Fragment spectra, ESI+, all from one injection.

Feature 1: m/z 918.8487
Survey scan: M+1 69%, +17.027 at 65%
81.0695 10 C6H9+
83.0851 6 C6H11+
95.0851 16 C7H11+
97.1007 9 C7H13+
109.1006 12 C8H13+
111.1163 6 C8H15+
121.1005 7 C9H13+
123.1161 7 C9H15+
135.1160 6 C10H15+
263.2349 6 C18H31O+
265.2507 10 C18H33O+
561.4841 8 C36H65O4+
575.4997 30 C37H67O4+
589.5150 10 C38H69O4+
603.5307 60 C39H71O4+
605.5464 6 C39H73O4+
617.5464 19 C40H73O4+
619.5620 100 C40H75O4+
621.5774 54 C40H77O4+
631.5621 9 C41H75O4+
645.5773 28 C42H77O4+
659.5936 6 C43H79O4+
Result: Lipid: TG 55:2 (C58H108O6, [M+NH4]+). Sum composition; the individual chains are not resolved. It comes off at 15.8 min. Collision energy 27.

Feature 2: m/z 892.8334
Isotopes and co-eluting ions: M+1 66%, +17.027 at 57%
81.0695 9 C6H9+
83.0851 8 C6H11+
85.1008 4 C6H13+
95.0851 17 C7H11+
97.1007 9 C7H13+
109.1007 11 C8H13+
111.1163 4 C8H15+
121.1005 4 C9H13+
123.1160 8 C9H15+
135.1162 5 C10H15+
137.1315 5 C10H17+
239.2357 5 C16H31O+
265.2508 12 C18H33O+
563.5008 9 C36H67O4+
577.5155 56 C37H69O4+
591.5311 65 C38H71O4+
592.5334 5
593.5461 100 C38H73O4+
605.5462 60 C39H73O4+
619.5619 57 C40H75O4+
633.5771 7 C41H77O4+
709.6058 5
Result: triacylglycerol; TG 53:1; C56H106O6; [M+NH4]+. Sum composition; the individual chains are not resolved. It comes off at 15.8 min. Collision energy 27.

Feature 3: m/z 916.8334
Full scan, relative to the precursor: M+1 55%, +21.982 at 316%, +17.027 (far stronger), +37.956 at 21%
81.0695 13 C6H9+
83.0848 8 C6H11+
85.1005 6 C6H13+
95.0851 19 C7H11+
97.1009 11 C7H13+
109.1007 15 C8H13+
121.1001 8 C9H13+
123.1161 10 C9H15+
135.1158 7 C10H15+
137.1316 5 C10H17+
149.1314 7 C11H17+
263.2349 10 C18H31O+
265.2514 13 C18H33O+
355.3176 6 C22H43O3+
587.5025 5 C38H67O4+
589.5167 4 C38H69O4+
601.5153 98 C39H69O4+
602.5199 5
603.5286 32 C39H71O4+
615.5320 6 C40H71O4+
617.5466 100 C40H73O4+
619.5618 96 C40H75O4+
Result: Lipid: TG 55:3 (C58H106O6, [M+NH4]+). It comes off at 15.8 min. Collision energy 27.

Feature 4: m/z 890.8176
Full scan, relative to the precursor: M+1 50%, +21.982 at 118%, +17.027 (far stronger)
81.0695 7 C6H9+
83.0851 5 C6H11+
95.0850 11 C7H11+
97.1008 7 C7H13+
109.1007 8 C8H13+
121.1004 6 C9H13+
123.1161 5 C9H15+
135.1158 4
247.2405 3
253.2506 4
265.2512 9 C18H33O+
575.4998 15 C37H67O4+
577.5143 10 C37H69O4+
589.5153 17 C38H69O4+
591.5308 100 C38H71O4+
593.5455 23 C38H73O4+
603.5306 55 C39H71O4+
604.5342 4
605.5430 7 C39H73O4+
617.5471 19 C40H73O4+
Result: Lipid: TG 53:2 (C56H104O6, [M+NH4]+). It comes off at 15.8 min. Collision energy 27.

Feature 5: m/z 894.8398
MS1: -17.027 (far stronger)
81.0693 14 C6H9+
95.0851 29 C7H11+
97.1007 17 C7H13+
109.1006 18 C8H13+
123.1159 14 C9H15+
509.4535 22 C32H61O4+
537.4839 23 C34H65O4+
551.5004 20 C35H67O4+
565.5145 22 C36H69O4+
578.5178 23
579.5255 39 C37H71O4+
592.5345 22
593.5441 75 C38H73O4+
594.5494 43 C37H72NO4+
595.5530 46
606.5492 20
607.5577 62 C39H75O4+
620.5663 27
621.5760 100 C40H77O4+
635.5933 47 C41H79O4+
649.6078 29 C42H81O4+
663.6259 14 C43H83O4+
Result: The ion is C56H112NO6+. Class: Glycerolipids. It comes off at 15.8 min. Collision energy 27.

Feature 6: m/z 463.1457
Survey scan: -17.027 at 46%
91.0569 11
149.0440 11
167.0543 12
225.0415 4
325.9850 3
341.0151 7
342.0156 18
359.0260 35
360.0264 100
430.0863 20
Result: No confident match or formula. It comes off at 15.8 min. Collision energy 27.

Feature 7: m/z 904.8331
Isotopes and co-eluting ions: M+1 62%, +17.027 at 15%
81.0695 6 C6H9+
83.0851 4 C6H11+
95.0851 9 C7H11+
97.1007 5 C7H13+
109.1006 6 C8H13+
121.1005 4
123.1161 4
135.1161 4
247.2403 3
265.2508 9 C18H33O+
575.4999 12 C37H67O4+
577.5154 5 C37H69O4+
603.5309 68 C39H71O4+
605.5463 100 C39H73O4+
607.5618 18 C39H75O4+
631.5620 14 C41H75O4+
Result: [M+NH4]+ of TG 54:2, C57H106O6 (rule-based lipid annotation). It comes off at 15.8 min. Collision energy 27.

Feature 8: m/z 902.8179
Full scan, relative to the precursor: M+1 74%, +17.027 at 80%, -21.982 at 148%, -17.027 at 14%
81.0695 6 C6H9+
83.0851 4 C6H11+
95.0851 10 C7H11+
97.1007 5 C7H13+
109.1006 7 C8H13+
121.1005 4 C9H13+
123.1162 4
135.1161 4 C10H15+
149.1315 3
247.2404 3
263.2350 4 C18H31O+
265.2508 10 C18H33O+
339.2870 3
601.5151 44 C39H69O4+
602.5184 3
603.5305 100 C39H71O4+
605.5459 47 C39H73O4+
Result: C57H108NO6+; most likely C57H104O6 as [M+NH4]+. No structure assigned. Class: Glycerolipids. It comes off at 15.8 min. Collision energy 27.

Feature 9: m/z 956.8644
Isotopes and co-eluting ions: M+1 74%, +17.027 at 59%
81.0695 8 C6H9+
83.0851 3
95.0851 10 C7H11+
97.1007 3
109.1006 7 C8H13+
121.1005 4 C9H13+
123.1161 6 C9H15+
135.1160 3
149.1315 3
245.2249 4
263.2352 9 C18H31O+
397.3645 3
599.4995 59 C39H67O4+
601.5153 6 C39H69O4+
657.5770 9 C43H77O4+
659.5931 100 C43H79O4+
661.6088 4
Result: Lipid: TG 58:4 (C61H110O6, [M+NH4]+). It comes off at 15.8 min. Collision energy 27.

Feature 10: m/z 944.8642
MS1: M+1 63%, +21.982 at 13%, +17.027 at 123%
81.0695 11 C6H9+
83.0851 7 C6H11+
95.0850 18 C7H11+
97.1008 10 C7H13+
109.1007 11 C8H13+
111.1160 5 C8H15+
121.1004 7 C9H13+
123.1160 8 C9H15+
135.1160 7 C10H15+
163.1467 4 C12H19+
247.2403 4 C18H31+
263.2354 7 C18H31O+
265.2504 9 C18H33O+
573.4829 14 C37H65O4+
575.4995 7 C37H67O4+
587.4994 6 C38H67O4+
601.5150 79 C39H69O4+
645.5776 71 C42H77O4+
647.5930 100 C42H79O4+
649.6077 13 C42H81O4+
671.5924 13 C44H79O4+
687.6231 7 C45H83O4+
Result: triacylglycerol; TG 57:3; C60H110O6; [M+NH4]+. It comes off at 15.8 min. Collision energy 27.

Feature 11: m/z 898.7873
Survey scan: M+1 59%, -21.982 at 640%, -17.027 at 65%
81.0695 10 C6H9+
83.0849 3
95.0851 10 C7H11+
97.1004 3
109.1006 6 C8H13+
121.1001 4 C9H13+
123.1159 5 C9H15+
135.1158 5 C10H15+
148.8432 3
245.2243 3
263.2349 10 C18H31O+
265.2510 5 C18H33O+
337.2718 3
599.4996 43 C39H67O4+
600.5023 4
601.5151 100 C39H69O4+
898.7856 27 C57H104NO6+ (precursor)
Result: C57H104NO6+; most likely C57H100O6 as [M+NH4]+. No structure assigned. Class: Glycerolipids. It comes off at 15.8 min. Collision energy 27.

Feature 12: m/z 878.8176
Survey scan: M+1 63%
81.0695 6 C6H9+
83.0851 5 C6H11+
95.0851 11 C7H11+
97.1007 7 C7H13+
109.1006 8 C8H13+
111.1163 3
123.1162 5 C9H15+
135.1161 3
239.2353 6 C16H31O+
265.2509 9 C18H33O+
267.2667 3
577.5155 100 C37H69O4+
578.5190 4
579.5308 82 C37H71O4+
605.5464 95 C39H73O4+
Result: Lipid: TG 52:1 (C55H104O6, [M+NH4]+). Sum composition; the individual chains are not resolved. It comes off at 15.8 min. Collision energy 27.

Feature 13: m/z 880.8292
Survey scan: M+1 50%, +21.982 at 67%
81.0695 7 C6H9+
83.0851 5 C6H11+
85.1008 5 C6H13+
95.0851 13 C7H11+
97.1007 7 C7H13+
109.1006 9 C8H13+
111.1163 4 C8H15+
123.1161 7 C9H15+
137.1317 3
239.2354 8 C16H31O+
267.2668 4 C18H35O+
523.4683 3
551.4999 24 C35H67O4+
577.5158 7
578.5188 25
579.5288 100 C37H71O4+
580.5341 22
581.5376 24
605.5464 7
606.5497 22
607.5596 92 C39H75O4+
635.5936 5 C41H79O4+
Result: The ion is best explained as C55H110NO6+. It comes off at 15.8 min. Collision energy 27.

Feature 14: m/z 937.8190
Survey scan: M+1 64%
81.0693 1 C6H9+
95.0851 1 C7H11+
109.1004 1 C8H13+
575.5000 2
597.4816 6 C37H66NaO4+
603.5302 2
625.5121 4 C39H70NaO4+
631.5621 1
633.5771 2
635.5928 3
653.5439 2 C41H74NaO4+
655.5586 5
657.5743 4
659.5927 2
681.5751 5 C43H78NaO4+
937.8130 100 C59H110NaO6+ (precursor)
Result: C59H110NaO6+; most likely C59H110O6 as [M+Na]+. No structure assigned. Class: Glycerolipids. It comes off at 15.8 min. Collision energy 27.

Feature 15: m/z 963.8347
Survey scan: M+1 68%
81.0694 1 C6H9+
95.0850 1 C7H11+
107.0903 3
107.0950 1
109.1004 1 C8H13+
123.1160 1 C9H15+
265.2507 1
595.4661 1 C37H64NaO4+
601.5151 5
623.4974 9 C39H68NaO4+
659.5927 3
661.6081 4
663.6182 1
681.5753 6
683.5901 8
685.6101 1
963.8286 100 C61H112NaO6+ (precursor)
Result: C61H112NaO6+; most likely C61H112O6 as [M+Na]+. No structure assigned. Class: Glycerolipids. It comes off at 15.9 min. Collision energy 27.

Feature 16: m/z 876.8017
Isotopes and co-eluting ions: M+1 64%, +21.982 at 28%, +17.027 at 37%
81.0695 6 C6H9+
83.0851 4 C6H11+
95.0851 10 C7H11+
97.1007 5 C7H13+
109.1006 7 C8H13+
121.1005 4
123.1161 4
135.1161 4
239.2355 4 C16H31O+
265.2508 11 C18H33O+
575.4997 15 C37H67O4+
577.5151 100 C37H69O4+
578.5180 3
579.5295 16 C37H71O4+
603.5303 64 C39H71O4+
Result: triacylglycerol; TG 52:2; C55H102O6; [M+NH4]+. It comes off at 15.9 min. Collision energy 27.

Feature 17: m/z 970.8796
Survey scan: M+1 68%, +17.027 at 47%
81.0695 9 C6H9+
83.0848 3
95.0850 12 C7H11+
97.1007 5 C7H13+
107.0846 3
109.1006 8 C8H13+
121.1003 5 C9H13+
123.1161 6 C9H15+
137.1315 3
245.2249 4 C18H29+
263.2354 10 C18H31O+
337.2712 3
411.3805 4
599.4993 57 C39H67O4+
671.5917 6 C44H79O4+
673.6083 100 C44H81O4+
675.6255 4
Result: Level 3: TG 59:4 | C62H112O6 | [M+NH4]+. It comes off at 15.9 min. Collision energy 27.

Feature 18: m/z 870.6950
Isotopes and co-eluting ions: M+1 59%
86.0960 4
184.0721 100 C5H15NO4P+
Result: C50H97NO8P+; most likely C50H96NO8P as [M+H]+. No structure assigned. Class: Glycerophospholipids. It comes off at 15.9 min. Collision energy 27.

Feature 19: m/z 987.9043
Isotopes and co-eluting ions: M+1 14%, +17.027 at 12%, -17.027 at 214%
81.0695 28 C6H9+
82.0725 8
83.0850 11 C6H11+
95.0851 28 C7H11+
97.1007 16 C7H13+
109.1007 16 C8H13+
121.1004 9 C9H13+
123.1159 10 C9H15+
149.1312 8 C11H17+
599.4998 7 C34H67N2O6+
600.5032 32
601.5083 48 C34H69N2O6+
602.5118 37 C38H68NO4+
604.5323 10 C38H70NO4+
631.5631 29
632.5651 54
659.5916 28
660.5958 58
687.6235 38
688.6277 100
689.6321 87 C40H85N2O6+
690.6349 91 C44H84NO4+
Result: The ion is C62H119N2O6+. This ion alone may not settle the call. It comes off at 15.9 min. Collision energy 27.

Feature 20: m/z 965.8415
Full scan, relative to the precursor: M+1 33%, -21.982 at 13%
246.9652 1
281.1852 1
407.6910 1
407.7257 2
602.5183 2
603.5264 3
624.5007 4
625.5046 5
661.6044 2
663.6151 2 C41H84NaO4+
682.5788 3
683.5875 6
684.5975 2
685.5963 4
846.3698 1
907.7803 2
965.8367 100 C61H114NaO6+ (precursor)
Result: Ion formula probably C61H114NaO6+. It comes off at 15.9 min. Collision energy 27.

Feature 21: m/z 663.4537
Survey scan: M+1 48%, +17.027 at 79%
439.2002 17 C26H32O4P+
495.2624 100 C30H40O4P+
551.3248 62 C34H48O4P+
607.3870 21 C38H56O4P+ loss of C4H8
663.4484 3 C42H64O4P+ (precursor)
Result: [M+H]+ of Tris(2,4-di-tert-butylphenyl)phosphate (C42H63O4P); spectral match. CC(C)(C)c1ccc(OP(=O)(Oc2ccc(C(C)(C)C)cc2C(C)(C)C)Oc2ccc(C(C)(C)C)cc2C(C)(C)C)c(C(C)(C)C)c1. Compound class: Organic acids and derivatives / Organic phosphoric acids and derivatives. It comes off at 15.9 min. Collision energy 27.

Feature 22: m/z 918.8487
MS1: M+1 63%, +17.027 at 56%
81.0695 11 C6H9+
83.0852 8 C6H11+
95.0851 16 C7H11+
97.1007 10 C7H13+
109.1006 11 C8H13+
111.1163 6 C8H15+
121.1004 6 C9H13+
123.1161 9 C9H15+
135.1162 5 C10H15+
263.2348 7 C18H31O+
265.2507 10 C18H33O+
561.4844 8 C36H65O4+
575.5000 31 C37H67O4+
589.5149 8 C38H69O4+
603.5304 66 C39H71O4+
605.5457 7 C39H73O4+
617.5457 18 C40H73O4+
619.5616 100 C40H75O4+
621.5765 51 C40H77O4+
631.5613 9 C41H75O4+
645.5773 26 C42H77O4+
659.5931 7 C43H79O4+
Result: Level 3: TG 55:2 | C58H108O6 | [M+NH4]+. Sum composition; the individual chains are not resolved. It comes off at 15.9 min. Collision energy 27.

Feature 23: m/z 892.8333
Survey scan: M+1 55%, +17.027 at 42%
81.0695 10 C6H9+
83.0851 8 C6H11+
85.1008 7 C6H13+
95.0850 14 C7H11+
97.1007 11 C7H13+
109.1006 14 C8H13+
111.1161 4 C8H15+
121.1003 5 C9H13+
123.1161 6 C9H15+
135.1158 5 C10H15+
137.1316 4 C10H17+
239.2353 4 C16H31O+
265.2511 13 C18H33O+
563.4991 8 C36H67O4+
577.5153 61 C37H69O4+
591.5306 58 C38H71O4+
593.5460 100 C38H73O4+
605.5461 57 C39H73O4+
619.5616 54 C40H75O4+
621.5795 5 C40H77O4+
633.5762 7 C41H77O4+
709.6049 8
Result: [M+NH4]+ of TG 53:1, C56H106O6 (rule-based lipid annotation). It comes off at 15.9 min. Collision energy 27.

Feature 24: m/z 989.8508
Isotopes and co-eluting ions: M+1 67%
81.0695 1 C6H9+
95.0851 1 C7H11+
109.1003 1 C8H13+
109.9810 4
263.2343 1
303.2274 1
406.2139 1
406.2489 1
406.2793 1
406.3068 1
569.9986 1
599.5000 5
621.4810 14 C39H66NaO4+
633.5671 1
635.7014 1 C44H91O+
687.6237 9
689.6351 1
691.6387 1
707.5884 1
709.6061 16
931.7740 1 C59H104NaO6+ loss of C4H10
989.8442 100 C63H114NaO6+ (precursor)
Result: C63H114NaO6+; most likely C63H114O6 as [M+Na]+. No structure assigned. Class: Glycerolipids. It comes off at 15.9 min. Collision energy 27.

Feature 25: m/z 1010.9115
81.0692 8 C6H9+
83.0850 5 C6H11+
95.0851 12 C7H11+
97.1005 6 C7H13+
107.0846 5 C8H11+
109.1006 8 C8H13+
121.1001 9 C9H13+
122.0802 5 C4H12NO3+
123.1161 4 C9H15+
133.1002 5 C10H13+
135.1157 6 C10H15+
149.1313 4 C11H17+
243.2095 5 C18H27+
261.2190 18 C18H29O+
321.3135 14 C22H41O+
395.3479 5 C25H47O3+
597.4835 12 C39H65O4+
655.5621 100 C43H75O4+
657.5793 5 C43H77O4+
713.6412 22 C47H85O4+
715.6558 49 C47H87O4+
952.8322 6 C61H110NO6+ loss of C4H10
Result: [M+NH4]+ of TG 62:5, C65H116O6 (rule-based lipid annotation). It comes off at 15.9 min. Collision energy 27.

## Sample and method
Source: Helicoverpa armigera
Instrument: Thermo Fusion Tribrid Orbitrap
Method: positive mode
Treatment: artificial diet (control)
Material: whole larvae
Medium: artificial diet
Time: mid response (12-24 h)
Run details: chromatography: Reversed phase; ACQUITY UPLC HSS T3 (100 x 2.1mm,1.8um)
Data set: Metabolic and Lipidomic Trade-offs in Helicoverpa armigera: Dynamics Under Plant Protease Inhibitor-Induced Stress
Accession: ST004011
